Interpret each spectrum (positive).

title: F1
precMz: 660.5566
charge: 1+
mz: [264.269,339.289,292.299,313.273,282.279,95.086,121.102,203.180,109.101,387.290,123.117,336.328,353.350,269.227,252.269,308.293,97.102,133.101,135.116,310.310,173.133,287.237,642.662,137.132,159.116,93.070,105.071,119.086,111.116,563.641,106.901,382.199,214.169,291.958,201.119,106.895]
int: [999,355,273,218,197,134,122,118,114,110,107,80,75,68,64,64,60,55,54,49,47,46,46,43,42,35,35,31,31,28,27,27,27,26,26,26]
The ion is C41H74NO5+. Likely class: Glycerolipids. It comes off at 3544 s.
Annotated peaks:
- m/z 95.086 C7H11+
- m/z 97.102 C7H13+
- m/z 109.101 C8H13+
- m/z 121.102 C9H13+
- m/z 123.117 C9H15+
- m/z 133.101 C10H13+
- m/z 135.116 C10H15+
- m/z 137.132 C10H17+
- m/z 159.116 C12H15+
- m/z 173.133 C13H17+
- m/z 203.180 C15H23+
- m/z 252.269 C17H34N+
- m/z 264.269 C18H34N+
- m/z 269.227 C20H29+
- m/z 282.279 C18H36NO+
- m/z 287.237 C20H31O+
- m/z 292.299 C20H38N+
- m/z 308.293 C20H38NO+
- m/z 310.310 C20H40NO+
- m/z 313.273 C19H37O3+
- m/z 336.328 C22H42NO+
- m/z 339.289 C21H39O3+
- m/z 387.290 C25H39O3+

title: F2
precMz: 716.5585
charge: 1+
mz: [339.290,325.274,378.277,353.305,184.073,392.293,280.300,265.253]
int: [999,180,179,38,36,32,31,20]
Ion C40H79NO7P+, likely [M+H]+ of C40H78NO7P; structure open. Likely class: Glycerophospholipids. It comes off at 3558 s.
Annotated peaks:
- m/z 325.274 C20H37O3+
- m/z 339.290 C21H39O3+

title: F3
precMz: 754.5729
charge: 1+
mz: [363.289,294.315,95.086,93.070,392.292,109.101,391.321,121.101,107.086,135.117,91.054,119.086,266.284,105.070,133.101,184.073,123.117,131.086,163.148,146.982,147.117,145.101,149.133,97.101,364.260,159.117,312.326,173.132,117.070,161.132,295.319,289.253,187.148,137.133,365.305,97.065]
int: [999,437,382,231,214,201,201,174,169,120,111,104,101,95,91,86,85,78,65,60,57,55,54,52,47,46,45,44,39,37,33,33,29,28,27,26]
The ion is C43H81NO7P+. Likely class: Glycerophospholipids. It comes off at 3562 s.
Annotated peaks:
- m/z 91.054 C7H7+
- m/z 93.070 C7H9+
- m/z 95.086 C7H11+
- m/z 97.101 C7H13+
- m/z 105.070 C8H9+
- m/z 107.086 C8H11+
- m/z 109.101 C8H13+
- m/z 119.086 C9H11+
- m/z 121.101 C9H13+
- m/z 123.117 C9H15+
- m/z 131.086 C10H11+
- m/z 133.101 C10H13+
- m/z 135.117 C10H15+
- m/z 145.101 C11H13+
- m/z 147.117 C11H15+
- m/z 149.133 C11H17+
- m/z 159.117 C12H15+
- m/z 163.148 C12H19+
- m/z 173.132 C13H17+
- m/z 184.073 C5H15NO4P+
- m/z 266.284 C18H36N+
- m/z 294.315 C20H40N+
- m/z 312.326 C20H42NO+
- m/z 363.289 C23H39O3+
- m/z 391.321 C25H43O3+

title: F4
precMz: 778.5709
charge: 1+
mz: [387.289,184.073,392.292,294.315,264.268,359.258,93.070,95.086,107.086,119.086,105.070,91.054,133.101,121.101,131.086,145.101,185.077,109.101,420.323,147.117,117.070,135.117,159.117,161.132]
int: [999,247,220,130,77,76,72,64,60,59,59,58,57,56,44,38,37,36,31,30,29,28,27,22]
The ion is C45H81NO7P+. Likely class: Glycerophospholipids. It comes off at 3581 s.
Annotated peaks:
- m/z 91.054 C7H7+
- m/z 93.070 C7H9+
- m/z 95.086 C7H11+
- m/z 105.070 C8H9+
- m/z 107.086 C8H11+
- m/z 119.086 C9H11+
- m/z 121.101 C9H13+
- m/z 131.086 C10H11+
- m/z 133.101 C10H13+
- m/z 184.073 C5H15NO4P+
- m/z 264.268 C18H34N+
- m/z 294.315 C20H40N+
- m/z 359.258 C23H35O3+
- m/z 387.289 C25H39O3+

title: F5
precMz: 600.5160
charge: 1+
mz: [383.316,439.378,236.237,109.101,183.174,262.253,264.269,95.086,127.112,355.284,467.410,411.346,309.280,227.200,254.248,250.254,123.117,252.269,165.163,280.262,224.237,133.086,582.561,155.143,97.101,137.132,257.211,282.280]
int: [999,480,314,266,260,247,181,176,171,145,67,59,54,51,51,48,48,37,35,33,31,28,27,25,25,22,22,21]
The ion is C35H70NO6+. Likely class: Glycerolipids. It comes off at 3584 s.
Annotated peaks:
- m/z 95.086 C7H11+
- m/z 109.101 C8H13+
- m/z 123.117 C9H15+
- m/z 127.112 C8H15O+
- m/z 183.174 C12H23O+
- m/z 227.200 C14H27O2+
- m/z 236.237 C16H30N+
- m/z 250.254 C17H32N+
- m/z 254.248 C16H32NO+
- m/z 262.253 C18H32N+
- m/z 264.269 C18H34N+
- m/z 309.280 C20H37O2+
- m/z 355.284 C21H39O4+
- m/z 383.316 C23H43O4+
- m/z 411.346 C25H47O4+ (loss of C10H23NO2)
- m/z 439.378 C27H51O4+ (loss of C8H19NO2)
- m/z 467.410 C29H55O4+ (loss of C6H15NO2)

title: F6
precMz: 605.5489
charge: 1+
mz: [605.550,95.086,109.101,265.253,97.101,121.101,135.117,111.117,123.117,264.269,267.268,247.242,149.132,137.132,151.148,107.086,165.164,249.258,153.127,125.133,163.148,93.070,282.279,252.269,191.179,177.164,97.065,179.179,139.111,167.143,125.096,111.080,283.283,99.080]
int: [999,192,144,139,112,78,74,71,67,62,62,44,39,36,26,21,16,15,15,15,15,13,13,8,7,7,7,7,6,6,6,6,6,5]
Ion C39H73O4+, likely [M+H-H2O]+ of C39H74O5; structure open. Likely class: Glycerolipids. It comes off at 3587 s.
Annotated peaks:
- m/z 93.070 C7H9+
- m/z 95.086 C7H11+
- m/z 97.101 C7H13+
- m/z 107.086 C8H11+
- m/z 109.101 C8H13+
- m/z 111.117 C8H15+
- m/z 121.101 C9H13+
- m/z 123.117 C9H15+
- m/z 125.133 C9H17+
- m/z 135.117 C10H15+
- m/z 137.132 C10H17+
- m/z 149.132 C11H17+
- m/z 151.148 C11H19+
- m/z 153.127 C10H17O+
- m/z 163.148 C12H19+
- m/z 165.164 C12H21+
- m/z 247.242 C18H31+
- m/z 249.258 C18H33+
- m/z 265.253 C18H33O+
- m/z 267.268 C18H35O+
- m/z 605.550 precursor

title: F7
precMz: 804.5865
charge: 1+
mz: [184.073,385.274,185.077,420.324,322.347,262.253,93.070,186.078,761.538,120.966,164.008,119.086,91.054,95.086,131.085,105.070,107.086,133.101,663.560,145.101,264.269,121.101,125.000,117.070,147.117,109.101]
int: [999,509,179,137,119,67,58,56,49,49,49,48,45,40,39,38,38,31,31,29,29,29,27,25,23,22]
The ion is C47H83NO7P+. Likely class: Glycerophospholipids. It comes off at 3633 s.
Annotated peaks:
- m/z 91.054 C7H7+
- m/z 93.070 C7H9+
- m/z 95.086 C7H11+
- m/z 119.086 C9H11+
- m/z 184.073 C5H15NO4P+
- m/z 262.253 C18H32N+
- m/z 322.347 C22H44N+

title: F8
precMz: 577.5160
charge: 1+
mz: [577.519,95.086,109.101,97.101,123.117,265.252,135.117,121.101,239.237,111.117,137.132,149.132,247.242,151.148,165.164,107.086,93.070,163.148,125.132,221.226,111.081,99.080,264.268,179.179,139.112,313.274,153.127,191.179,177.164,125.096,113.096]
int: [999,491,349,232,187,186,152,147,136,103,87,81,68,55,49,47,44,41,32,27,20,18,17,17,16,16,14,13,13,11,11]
The ion is C37H69O4+. Likely class: Glycerolipids. It comes off at 3656 s.
Annotated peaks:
- m/z 93.070 C7H9+
- m/z 95.086 C7H11+
- m/z 97.101 C7H13+
- m/z 107.086 C8H11+
- m/z 109.101 C8H13+
- m/z 111.081 C7H11O+
- m/z 111.117 C8H15+
- m/z 121.101 C9H13+
- m/z 123.117 C9H15+
- m/z 125.132 C9H17+
- m/z 135.117 C10H15+
- m/z 137.132 C10H17+
- m/z 149.132 C11H17+
- m/z 151.148 C11H19+
- m/z 163.148 C12H19+
- m/z 165.164 C12H21+
- m/z 221.226 C16H29+
- m/z 239.237 C16H31O+
- m/z 247.242 C18H31+
- m/z 265.252 C18H33O+
- m/z 577.519 precursor

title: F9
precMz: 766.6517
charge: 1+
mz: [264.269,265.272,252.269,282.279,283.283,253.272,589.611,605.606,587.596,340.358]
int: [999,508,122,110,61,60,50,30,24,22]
Ion C46H88NO7+, likely [M+H-H2O]+ of C46H89NO8; structure open. It comes off at 3668 s.
Annotated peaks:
- m/z 252.269 C17H34N+
- m/z 264.269 C18H34N+
- m/z 282.279 C18H36NO+

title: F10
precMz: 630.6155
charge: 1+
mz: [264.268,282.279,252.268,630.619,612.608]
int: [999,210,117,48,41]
[M+H-H2O]+ of Cer 18:1;O2/24:1, C42H81NO3 (rule-based lipid annotation). Double-bond positions are not determined. It comes off at 3671 s.
Annotated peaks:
- m/z 252.268 C17H34N+
- m/z 264.268 C18H34N+
- m/z 282.279 C18H36NO+
- m/z 612.608 C42H78NO+ (loss of H2O)
- m/z 630.619 precursor

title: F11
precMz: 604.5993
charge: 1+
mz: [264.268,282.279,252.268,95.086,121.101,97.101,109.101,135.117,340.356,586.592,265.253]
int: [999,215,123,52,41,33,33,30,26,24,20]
Level 3: Cer 18:1;O2/22:0 | C40H79NO3 | [M+H-H2O]+. Double-bond positions are not determined. It comes off at 3672 s.
Annotated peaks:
- m/z 95.086 C7H11+
- m/z 121.101 C9H13+
- m/z 252.268 C17H34N+
- m/z 264.268 C18H34N+
- m/z 282.279 C18H36NO+

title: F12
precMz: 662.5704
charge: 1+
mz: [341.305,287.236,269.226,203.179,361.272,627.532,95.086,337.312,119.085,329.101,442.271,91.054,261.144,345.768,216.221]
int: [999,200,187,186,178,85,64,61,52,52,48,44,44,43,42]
DG 18:0_20:4, C41H72O5, [M+NH4]+; diacylglycerol by its class-specific fragments. It comes off at 3681 s.
Annotated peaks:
- m/z 91.054 C7H7+
- m/z 95.086 C7H11+
- m/z 119.085 C9H11+
- m/z 203.179 C15H23+
- m/z 269.226 C20H29+
- m/z 287.236 C20H31O+
- m/z 337.312 C22H41O2+
- m/z 341.305 C21H41O3+
- m/z 361.272 C23H37O3+
- m/z 627.532 C41H71O4+ (loss of H2O + NH3)

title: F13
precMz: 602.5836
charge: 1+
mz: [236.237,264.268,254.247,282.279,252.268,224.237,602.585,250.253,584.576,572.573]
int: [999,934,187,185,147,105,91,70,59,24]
[M+H-H2O]+ of Cer 40:2;O2, C40H77NO3 (rule-based lipid annotation). It comes off at 3693 s.
Annotated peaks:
- m/z 224.237 C15H30N+
- m/z 236.237 C16H30N+
- m/z 250.253 C17H32N+
- m/z 252.268 C17H34N+
- m/z 254.247 C16H32NO+
- m/z 264.268 C18H34N+
- m/z 282.279 C18H36NO+
- m/z 584.576 C40H74NO+ (loss of H2O)
- m/z 602.585 precursor

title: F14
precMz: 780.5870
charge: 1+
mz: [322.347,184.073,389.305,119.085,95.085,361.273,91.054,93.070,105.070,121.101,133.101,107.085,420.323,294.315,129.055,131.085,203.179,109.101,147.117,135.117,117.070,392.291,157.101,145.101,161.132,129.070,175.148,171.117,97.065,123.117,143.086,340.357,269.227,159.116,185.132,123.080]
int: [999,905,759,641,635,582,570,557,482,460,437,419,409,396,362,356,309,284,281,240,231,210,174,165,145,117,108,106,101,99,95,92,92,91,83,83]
The ion is C45H83NO7P+. Likely class: Glycerophospholipids. It comes off at 3698 s.
Annotated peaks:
- m/z 91.054 C7H7+
- m/z 93.070 C7H9+
- m/z 95.085 C7H11+
- m/z 97.065 C6H9O+
- m/z 105.070 C8H9+
- m/z 107.085 C8H11+
- m/z 109.101 C8H13+
- m/z 117.070 C9H9+
- m/z 119.085 C9H11+
- m/z 121.101 C9H13+
- m/z 123.080 C8H11O+
- m/z 123.117 C9H15+
- m/z 129.055 C6H9O3+
- m/z 129.070 C10H9+
- m/z 131.085 C10H11+
- m/z 133.101 C10H13+
- m/z 135.117 C10H15+
- m/z 143.086 C11H11+
- m/z 145.101 C11H13+
- m/z 147.117 C11H15+
- m/z 157.101 C12H13+
- m/z 159.116 C12H15+
- m/z 161.132 C12H17+
- m/z 171.117 C13H15+
- m/z 175.148 C13H19+
- m/z 184.073 C5H15NO4P+
- m/z 185.132 C14H17+
- m/z 203.179 C15H23+
- m/z 269.227 C20H29+
- m/z 294.315 C20H40N+
- m/z 322.347 C22H44N+
- m/z 340.357 C22H46NO+
- m/z 361.273 C23H37O3+
- m/z 389.305 C25H41O3+

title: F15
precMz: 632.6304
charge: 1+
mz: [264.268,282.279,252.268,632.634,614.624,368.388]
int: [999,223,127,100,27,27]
Level 3: Cer 18:1;O2/24:0 | C42H83NO3 | [M+H-H2O]+. It comes off at 3702 s.
Annotated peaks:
- m/z 252.268 C17H34N+
- m/z 264.268 C18H34N+
- m/z 282.279 C18H36NO+
- m/z 632.634 precursor

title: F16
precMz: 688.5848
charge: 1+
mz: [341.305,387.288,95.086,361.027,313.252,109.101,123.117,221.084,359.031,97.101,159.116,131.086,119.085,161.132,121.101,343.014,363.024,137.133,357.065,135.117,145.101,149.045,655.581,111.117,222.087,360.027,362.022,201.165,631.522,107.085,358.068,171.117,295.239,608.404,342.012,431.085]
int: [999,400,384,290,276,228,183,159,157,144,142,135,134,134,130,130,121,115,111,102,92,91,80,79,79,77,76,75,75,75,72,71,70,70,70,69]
Ion C43H78NO5+, likely [M+NH4]+ of C43H74O5; structure open. Likely class: Glycerolipids. It comes off at 3706 s.
Annotated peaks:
- m/z 95.086 C7H11+
- m/z 97.101 C7H13+
- m/z 107.085 C8H11+
- m/z 109.101 C8H13+
- m/z 111.117 C8H15+
- m/z 119.085 C9H11+
- m/z 121.101 C9H13+
- m/z 123.117 C9H15+
- m/z 131.086 C10H11+
- m/z 135.117 C10H15+
- m/z 137.133 C10H17+
- m/z 145.101 C11H13+
- m/z 149.045 C5H9O5+
- m/z 159.116 C12H15+
- m/z 161.132 C12H17+
- m/z 171.117 C13H15+
- m/z 201.165 C15H21+
- m/z 295.239 C22H31+
- m/z 313.252 C22H33O+
- m/z 341.305 C21H41O3+
- m/z 387.288 C25H39O3+
- m/z 631.522 C40H71O5+ (loss of C3H7N)

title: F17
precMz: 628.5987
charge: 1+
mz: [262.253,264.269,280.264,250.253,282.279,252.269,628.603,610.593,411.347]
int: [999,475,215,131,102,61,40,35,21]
Fragments are those of a ceramide. Mass fits Cer 42:3;O2, C42H79NO3, as [M+H-H2O]+. It comes off at 3708 s.
Annotated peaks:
- m/z 250.253 C17H32N+
- m/z 252.269 C17H34N+
- m/z 262.253 C18H32N+
- m/z 264.269 C18H34N+
- m/z 280.264 C18H34NO+
- m/z 282.279 C18H36NO+
- m/z 628.603 precursor

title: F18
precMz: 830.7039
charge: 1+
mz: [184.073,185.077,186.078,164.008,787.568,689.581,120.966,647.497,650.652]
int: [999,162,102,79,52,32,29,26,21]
Ion C48H97NO7P+, likely [M+H]+ of C48H96NO7P; structure open. Likely class: Glycerophospholipids. It comes off at 3739 s.
Annotated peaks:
- m/z 184.073 C5H15NO4P+

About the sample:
Sample origin: Homo sapiens
Acquired on: LTQ Orbitrap Velos
Sample metadata: material: primary lung fibroblasts; method: lipidomics LC-MS/MS, HSST3 column, positive mode; treatment: mock infection (control); time: 48 h
Data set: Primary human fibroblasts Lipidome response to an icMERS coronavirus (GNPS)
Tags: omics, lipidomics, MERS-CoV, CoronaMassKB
